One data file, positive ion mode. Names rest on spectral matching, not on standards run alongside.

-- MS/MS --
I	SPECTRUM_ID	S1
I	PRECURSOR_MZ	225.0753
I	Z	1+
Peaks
• (65.0392 28) C5H5+
• (81.0705 26)
• (91.0547 382) C7H7+ benzyl/tropylium
• (95.0859 23)
• (99.0442 34)
• (105.0337 25)
• (107.0857 29)
• (118.0415 43)
• (119.0493 467) C8H7O+
• (132.0207 41)
• (147.0439 376) C9H7O2+ coumaroyl acylium
• (149.0231 63) C8H5O3+ (loss of C3H8O2)
• (157.0397 31)
• (163.0391 25) C9H7O3+ caffeoyl acylium
• (164.0467 46)
• (175.0388 627) C10H7O3+ (loss of CH6O2)
• (177.0185 23) C9H5O4+ (loss of C2H8O)
• (179.0702 43) C10H11O3+ (loss of CH2O2)
• (180.0412 23)
• (192.0415 192) C10H8O4+•
• (207.0650 999) C11H11O4+ (loss of H2O)
• (225.0750 25) C11H13O5+ (precursor)
Interpretation: Neutral formula C11H12O5 ([M+H]+); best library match Sinapic acid, SMILES COc1cc(C=CC(=O)O)cc(OC)c1O. (Phenylpropanoids and polyketides / Cinnamic acids and derivatives). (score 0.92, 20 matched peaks). Energy setting: 27.5.

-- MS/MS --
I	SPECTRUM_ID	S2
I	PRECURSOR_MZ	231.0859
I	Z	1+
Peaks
• (55.0551 107) C4H7+
• (58.0659 33)
• (69.0342 107) C4H5O+
• (83.0497 811) C5H7O+
• (85.0290 174) C4H5O2+
• (87.0082 24)
• (111.0443 999) C6H7O2+
• (129.0547 131) C6H9O3+
• (153.0545 193) C8H9O3+ (loss of C2H6O3)
• (171.0654 64) C8H11O4+ (loss of C2H4O2)
Interpretation: The ion is C10H15O6+. Estimated probability 1.00. Energy setting: 27.5.

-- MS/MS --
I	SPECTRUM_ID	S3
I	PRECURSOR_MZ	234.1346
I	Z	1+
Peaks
• (57.0343 22)
• (81.0705 43) C6H9+
• (119.0353 22)
• (136.0617 999) C5H6N5+ (loss of C6H10O)
• (190.1088 21)
• (234.1346 754) C11H16N5O+ (precursor)
Interpretation: The ion is C11H16N5O+. Likely class: Imidazopyrimidines. Estimated probability 0.99. Energy setting: 27.5.

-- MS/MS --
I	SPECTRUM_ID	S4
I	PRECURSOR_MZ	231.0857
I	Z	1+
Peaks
• (55.0550 130) C4H7+
• (69.0341 33)
• (71.0496 22)
• (83.0496 999) C5H7O+
• (85.0289 920) C4H5O2+
• (101.0598 21)
• (111.0442 786) C6H7O2+
• (127.0389 70) C6H7O3+
• (129.0545 121) C6H9O3+
• (153.0545 84) C8H9O3+ (loss of C2H6O3)
• (171.0648 139) C8H11O4+ (loss of C2H4O2)
• (231.0857 89) C10H15O6+ (precursor)
Interpretation: The ion is C10H15O6+. Estimated probability 1.00. Energy setting: 27.5.

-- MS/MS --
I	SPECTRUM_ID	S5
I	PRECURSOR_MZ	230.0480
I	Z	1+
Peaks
• (58.9958 134) C2H3S+
• (70.0659 80) C4H8N+
• (80.0501 124) C5H6N+
• (82.0658 131) C5H8N+
• (84.0813 72) C5H10N+
• (86.0969 87)
• (86.9904 114) C3H3OS+
• (98.0968 204) C6H12N+
• (105.0008 65) C3H5O2S+
• (108.0447 138) C6H6NO+
• (126.0550 604) C6H8NO2+
• (140.1432 85)
• (142.0861 71) C7H12NO2+ (loss of C2O2S)
• (158.0270 88) C6H8NO2S+ (loss of C3H4O2)
• (168.0736 116)
• (184.0427 194) C8H10NO2S+ (loss of CH2O2)
• (184.0968 122)
• (186.0584 84) C8H12NO2S+ (loss of CO2)
• (186.1489 141)
• (212.0375 279) C9H10NO3S+ (loss of H2O)
• (212.0914 76)
• (230.0480 999) C9H12NO4S+ (precursor)
Interpretation: Ion C9H12NO4S+, likely [M+H]+ of C9H11NO4S; structure open. Estimated probability 0.83. Energy setting: 27.5.

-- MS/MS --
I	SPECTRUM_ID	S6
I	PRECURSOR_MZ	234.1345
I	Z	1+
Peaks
• (57.0343 21)
• (81.0704 48) C6H9+
• (105.0338 25)
• (136.0616 999) C5H6N5+ (loss of C6H10O)
• (137.0453 20)
• (164.0704 22)
• (175.0748 29)
• (217.1039 21)
• (234.1342 726) C11H16N5O+ (precursor)
Interpretation: Ion C11H16N5O+, likely [M+H]+ of C11H15N5O; structure open. Likely class: Imidazopyrimidines. Estimated probability 0.96. Energy setting: 27.5.
Ranked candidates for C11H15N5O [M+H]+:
- 9-(5-ethyloxolan-2-yl)purin-6-amine, CCC1CCC(n2cnc3c(N)ncnc32)O1 0.04
- 9-[(2R,4S,5R)-4,5-dimethyloxolan-2-yl]purin-6-amine, CC1CC(n2cnc3c(N)ncnc32)OC1C 0.04
- 9-[(5R)-3,5-dimethyloxolan-2-yl]purin-6-amine, CC1CC(C)C(n2cnc3c(N)ncnc32)O1 0.03
- none of these 0.89

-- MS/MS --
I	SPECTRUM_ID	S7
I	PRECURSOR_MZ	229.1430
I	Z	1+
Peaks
• (55.0550 93) C4H7+
• (57.0343 205) C3H5O+
• (59.0499 52) C3H7O+
• (67.0549 999) C5H7+
• (69.0706 27)
• (71.0498 33)
• (79.0548 21)
• (81.0704 148) C6H9+
• (83.0861 73) C6H11+
• (85.0653 36)
• (91.0547 55) C7H7+
• (93.0704 41) C7H9+
• (95.0860 72) C7H11+
• (107.0859 33)
• (109.1014 957) C8H13+
• (111.0808 37)
• (119.0856 73) C9H11+
• (137.0956 52) C9H13O+ (loss of C3H8O3)
• (155.1060 55) C9H15O2+ (loss of C3H6O2)
• (173.1171 367) C9H17O3+ (loss of C3H4O)
• (229.1429 422) C12H21O4+ (precursor)
Interpretation: Ion C12H21O4+, likely [M+H]+ of C12H20O4; structure open. Estimated probability 0.95. Energy setting: 27.5.

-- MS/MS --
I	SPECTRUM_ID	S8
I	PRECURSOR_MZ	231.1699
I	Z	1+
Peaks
• (55.0550 105) C4H7+
• (72.0814 999) C4H10N+
• (81.0704 48) C6H9+
• (86.0969 55) C5H12N+
• (109.0649 26)
• (127.0753 28)
• (132.1018 38)
• (231.1699 52) C11H23N2O3+ (precursor)
Interpretation: Ion C11H23N2O3+, likely [M+H]+ of C11H22N2O3; structure open. Likely class: Carboxylic acids and derivatives. Estimated probability 0.99. Energy setting: 27.5.
Ranked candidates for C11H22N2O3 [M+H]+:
- Valylleucine, CC(C)CC(NC(=O)C(N)C(C)C)C(=O)O 0.08
- ValylIsoleucine, CCC(C)C(NC(=O)C(N)C(C)C)C(=O)O 0.05
- none of these 0.87

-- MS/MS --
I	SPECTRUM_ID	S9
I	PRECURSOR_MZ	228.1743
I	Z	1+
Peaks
• (156.0802 11) C11H10N+ (loss of C5H12)
• (170.0960 12) C12H12N+ (loss of C4H10)
• (171.1040 16)
• (184.1113 9)
• (185.1198 9)
• (198.1276 20) C14H16N+ (loss of C2H6)
• (212.1431 252) C15H18N+ (loss of CH4)
• (213.1509 38) C15H19N+•
• (228.1744 999) C16H22N+ (precursor)
Interpretation: Ion C16H22N+, likely [M+H]+ of C16H21N; structure open. Likely class: Quinolines and derivatives. Estimated probability 0.95. Energy setting: 27.5.

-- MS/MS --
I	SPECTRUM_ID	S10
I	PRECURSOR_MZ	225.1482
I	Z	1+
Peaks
• (71.0498 375) C4H7O+
• (81.0704 103) C6H9+
• (85.0289 182) C4H5O2+
• (91.0547 124) C7H7+
• (95.0859 100) C7H11+
• (99.0444 999) C5H7O2+
• (107.0858 452) C8H11+
• (109.0650 223) C7H9O+
• (119.0492 84) C8H7O+
• (121.1013 201) C9H13+
• (123.0805 405) C8H11O+
• (123.1168 184) C9H15+
• (125.0962 155) C8H13O+
• (139.1117 96) C9H15O+ (loss of C4H6O2)
• (147.1168 83) C11H15+ (loss of C2H6O3)
• (149.0960 223) C10H13O+ (loss of C3H8O2)
• (165.1273 137) C11H17O+ (loss of C2H4O2)
• (167.1066 349) C10H15O2+ (loss of C3H6O)
• (175.0387 128)
• (183.1378 317) C11H19O2+ (loss of C2H2O)
• (207.0651 210)
• (225.1474 225) C13H21O3+ (precursor)
Interpretation: The ion is C13H21O3+. Estimated probability 1.00. Energy setting: 27.5.

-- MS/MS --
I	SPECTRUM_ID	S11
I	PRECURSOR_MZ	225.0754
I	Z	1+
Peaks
• (67.0550 36)
• (71.0498 39)
• (81.0705 44)
• (85.0289 49)
• (91.0547 457) C7H7+
• (95.0862 37)
• (99.0444 76)
• (107.0857 51)
• (109.1014 98)
• (118.0414 48)
• (119.0492 440) C8H7O+
• (121.1013 50)
• (123.0805 49)
• (147.0439 384) C9H7O2+ (loss of C2H6O3)
• (149.0234 49) C8H5O3+ (loss of C3H8O2)
• (149.0960 84)
• (164.0468 45)
• (175.0388 633) C10H7O3+ (loss of CH6O2)
• (179.0697 53) C10H11O3+ (loss of CH2O2)
• (192.0414 207) C10H8O4+•
• (207.0650 999) C11H11O4+ (loss of H2O)
• (207.1378 57)
Interpretation: C11H12O5, [M+H]+: Sinapic acid or an isomer (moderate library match). COc1cc(C=CC(=O)O)cc(OC)c1O. Compound class: Cinnamic acids and derivatives. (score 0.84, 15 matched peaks). Energy setting: 27.5.

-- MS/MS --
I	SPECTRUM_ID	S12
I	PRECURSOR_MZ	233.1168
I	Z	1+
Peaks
• (69.0341 30)
• (91.0547 35)
• (97.0652 34)
• (105.0701 43) C8H9+
• (119.0856 64) C9H11+
• (129.0699 41) C10H9+
• (131.0855 40) C10H11+
• (135.0803 999) C9H11O+ (loss of C5H6O2)
• (144.0933 32)
• (145.1010 57) C11H13+ (loss of C3H4O3)
• (156.0933 55)
• (158.0724 46)
• (159.0805 52) C11H11O+ (loss of C3H6O2)
• (159.1167 137) C12H15+ (loss of C2H2O3)
• (169.1010 38)
• (172.0882 144) C12H12O+•
• (173.0960 322) C12H13O+ (loss of C2H4O2)
• (187.0757 36)
• (187.1115 315) C13H15O+ (loss of CH2O2)
• (215.0711 67)
• (215.1064 218) C14H15O2+ (loss of H2O)
• (233.1167 174) C14H17O3+ (precursor)
Interpretation: The ion is C14H17O3+. Estimated probability 1.00. Energy setting: 27.5.

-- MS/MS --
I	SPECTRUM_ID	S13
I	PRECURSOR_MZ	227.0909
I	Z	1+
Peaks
• (79.0548 125) C6H7+
• (81.0704 143) C6H9+
• (85.0652 123) C5H9O+
• (91.0546 158) C7H7+
• (93.0703 230) C7H9+
• (95.0495 257) C6H7O+
• (109.0650 230) C7H9O+
• (121.0648 245) C8H9O+
• (121.1012 245) C9H13+
• (123.0441 110) C7H7O2+
• (123.1168 191)
• (148.0517 145) C9H8O2+•
• (149.0596 245) C9H9O2+ (loss of C2H6O3)
• (149.0958 169) C10H13O+ (loss of CH2O4)
• (167.0701 999) C9H11O3+ (loss of C2H4O2)
• (167.1064 329)
• (177.0546 341) C10H9O3+ (loss of CH6O2)
• (194.0574 129) C10H10O4+•
• (195.0648 207) C10H11O4+ (loss of CH4O)
• (209.0807 611) C11H13O4+ (loss of H2O)
• (209.1522 167)
• (227.0902 132) C11H15O5+ (precursor)
Interpretation: Ion C11H15O5+, likely [M+H]+ of C11H14O5; structure open. Estimated probability 0.94. Energy setting: 27.5.

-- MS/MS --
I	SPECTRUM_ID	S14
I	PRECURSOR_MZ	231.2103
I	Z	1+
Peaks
• (67.0549 141) C5H7+
• (69.0705 75) C5H9+
• (79.0548 54) C6H7+
• (81.0704 186) C6H9+
• (91.0548 46) C7H7+
• (93.0703 188) C7H9+
• (95.0859 429) C7H11+
• (105.0701 102) C8H9+
• (107.0858 233) C8H11+
• (109.1014 252) C8H13+
• (119.0857 120) C9H11+
• (121.1013 268) C9H13+
• (123.1169 235) C9H15+
• (133.1012 92) C10H13+ (loss of C7H14)
• (135.1167 277) C10H15+ (loss of C7H12)
• (137.1325 65) C10H17+ (loss of C7H10)
• (147.1167 100) C11H15+ (loss of C6H12)
• (149.1323 125) C11H17+ (loss of C6H10)
• (161.1324 166) C12H17+ (loss of C5H10)
• (175.1479 140) C13H19+ (loss of C4H8)
• (189.1637 87) C14H21+ (loss of C3H6)
• (231.2104 999) C17H27+ (precursor)
Interpretation: The ion is C17H27+. Estimated probability 1.00. Energy setting: 27.5.
Ranked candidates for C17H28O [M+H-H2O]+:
- OC1(C2CCC3CCCCC3C2)C2CCCCC21 0.11
- 8-(cyclohepten-1-yl)spiro[4.5]decan-8-ol, OC1(C2=CCCCCC2)CCC2(CCCC2)CC1 0.05
- di(cycloocten-1-yl)methanol, OC(C1=CCCCCCC1)C1=CCCCCCC1 0.04
- none of these 0.80

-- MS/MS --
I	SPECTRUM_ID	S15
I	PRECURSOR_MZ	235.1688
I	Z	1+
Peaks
• (69.0706 156) C5H9+
• (86.0970 32)
• (95.0860 27)
• (105.0700 21)
• (123.0803 33)
• (133.0645 33)
• (137.0596 620) C8H9O2+ (loss of C7H14)
• (151.0752 999) C9H11O2+ (loss of C6H12)
• (165.0910 54) C10H13O2+ (loss of C5H10)
• (179.1064 24)
• (235.1689 342) C15H23O2+ (precursor)
Interpretation: Ion C15H23O2+, likely [M+H]+ of C15H22O2; structure open. Estimated probability 0.95. Energy setting: 27.5.

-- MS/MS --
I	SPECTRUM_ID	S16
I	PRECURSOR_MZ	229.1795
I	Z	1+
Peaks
• (55.0550 483) C4H7+
• (67.0549 328) C5H7+
• (69.0705 218) C5H9+
• (81.0704 260) C6H9+
• (83.0497 528) C5H7O+
• (83.0861 383) C6H11+
• (85.0653 242) C5H9O+
• (93.0702 200) C7H9+
• (95.0860 241) C7H11+
• (99.0809 182) C6H11O+
• (107.0858 305) C8H11+
• (109.1014 869) C8H13+
• (123.1169 399) C9H15+
• (125.0962 176) C8H13O+
• (127.1118 375) C8H15O+
• (135.1167 244) C10H15+ (loss of C3H10O3)
• (149.1324 175) C11H17+ (loss of C2H8O3)
• (167.1430 420) C11H19O+ (loss of C2H6O2)
• (169.1221 440) C10H17O2+ (loss of C3H8O)
• (193.1588 168) C13H21O+ (loss of 2 H2O)
• (211.1690 999) C13H23O2+ (loss of H2O)
• (229.1799 192) C13H25O3+ (precursor)
Interpretation: Ion C13H25O3+, likely [M+H]+ of C13H24O3; structure open. Estimated probability 0.86. Energy setting: 27.5.

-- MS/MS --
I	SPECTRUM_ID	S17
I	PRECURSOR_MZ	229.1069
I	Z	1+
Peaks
• (70.0658 70)
• (79.0548 21)
• (81.0705 22)
• (84.0814 27)
• (86.0970 35)
• (91.0547 26)
• (95.0496 22)
• (116.0707 21)
• (121.0650 25)
• (123.0442 60) C7H7O2+
• (124.0519 21)
• (126.0549 48)
• (149.0594 25)
• (167.0702 999) C9H11O3+ (loss of C2H6O2)
• (181.0859 26)
• (193.0857 25)
• (212.0374 26)
Interpretation: Ion C11H17O5+, likely [M+H]+ of C11H16O5; structure open. Estimated probability 0.93. Energy setting: 27.5.
Ranked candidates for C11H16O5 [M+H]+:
- 3-(4-hydroxy-3,5-dimethoxyphenyl)propane-1,2-diol, COc1cc(CC(O)CO)cc(OC)c1O 0.45
- chlamydospordiol, COc1cc(=O)oc(C(C)C(C)O)c1CO 0.04
- none of these 0.51

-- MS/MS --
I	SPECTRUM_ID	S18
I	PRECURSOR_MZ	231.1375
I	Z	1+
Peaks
• (69.0341 15) C4H5O+
• (91.0548 17) C7H7+
• (105.0702 20) C8H9+
• (107.0858 34) C8H11+
• (133.1011 15) C10H13+ (loss of C5H6O2)
• (137.0596 59) C8H9O2+ (loss of C7H10)
• (143.0853 31) C11H11+ (loss of C4H8O2)
• (161.0597 19) C10H9O2+ (loss of C5H10)
• (161.0961 29) C11H13O+ (loss of C4H6O)
• (171.0801 17) C12H11O+ (loss of C3H8O)
• (174.0674 35) C11H10O2+•
• (175.0751 70) C11H11O2+ (loss of C4H8)
• (176.0832 26) C11H12O2+•
• (188.0826 19)
• (189.0907 234) C12H13O2+ (loss of C3H6)
• (201.0908 53) C13H13O2+ (loss of C2H6)
• (202.0983 49) C13H14O2+•
• (203.1064 27) C13H15O2+ (loss of C2H4)
• (213.1272 26) C15H17O+ (loss of H2O)
• (216.0416 16)
• (216.1142 120) C14H16O2+•
• (231.1376 999) C15H19O2+ (precursor)
Interpretation: The ion is C15H19O2+. Estimated probability 1.00. Energy setting: 27.5.

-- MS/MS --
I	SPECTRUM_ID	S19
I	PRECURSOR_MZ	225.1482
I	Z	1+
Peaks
• (71.0498 315) C4H7O+
• (81.0704 277) C6H9+
• (91.0547 440) C7H7+
• (95.0860 202) C7H11+
• (99.0444 999) C5H7O2+
• (105.0702 173) C8H9+
• (107.0858 379) C8H11+
• (109.0650 260) C7H9O+
• (119.0492 378) C8H7O+
• (119.0856 189) C9H11+
• (121.1013 549) C9H13+
• (123.0805 330) C8H11O+
• (147.0440 332)
• (149.0960 185) C10H13O+ (loss of C3H8O2)
• (163.1116 324) C11H15O+ (loss of C2H6O2)
• (167.1065 249) C10H15O2+ (loss of C3H6O)
• (175.0388 469)
• (179.1429 205) C12H19O+ (loss of CH2O2)
• (183.1378 226) C11H19O2+ (loss of C2H2O)
• (207.0650 752)
• (207.1377 325) C13H19O2+ (loss of H2O)
• (225.1481 392) C13H21O3+ (precursor)
Interpretation: The ion is C13H21O3+. Estimated probability 0.99. Energy setting: 27.5.

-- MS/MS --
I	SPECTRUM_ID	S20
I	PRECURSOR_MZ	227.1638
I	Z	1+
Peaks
• (69.0707 166) C5H9+
• (71.0498 198) C4H7O+
• (81.0704 137) C6H9+
• (93.0704 274) C7H9+
• (95.0496 999) C6H7O+
• (95.0860 176) C7H11+
• (97.0651 222) C6H9O+
• (99.0809 366) C6H11O+
• (107.0859 255) C8H11+
• (109.0650 175) C7H9O+
• (121.1013 287) C9H13+
• (123.1171 139) C9H15+
• (127.0753 213) C7H11O2+
• (133.1012 349) C10H13+ (loss of C3H10O3)
• (139.1116 150) C9H15O+ (loss of C4H8O2)
• (149.1324 194) C11H17+ (loss of C2H6O3)
• (153.0909 387) C9H13O2+ (loss of C4H10O)
• (167.0702 164)
• (173.1324 208) C13H17+ (loss of 3 H2O)
• (191.1429 175) C13H19O+ (loss of 2 H2O)
• (209.1530 255) C13H21O2+ (loss of H2O)
• (227.1638 719) C13H23O3+ (precursor)
Interpretation: Ion C13H23O3+, likely [M+H]+ of C13H22O3; structure open. Estimated probability 0.93. Energy setting: 27.5.

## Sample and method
Source given for the study: Ziziphus jujuba
MS platform: Q Exactive
Title: Reference metabolome of Ziziphus jujuba, several tissues, redundant spectra removed
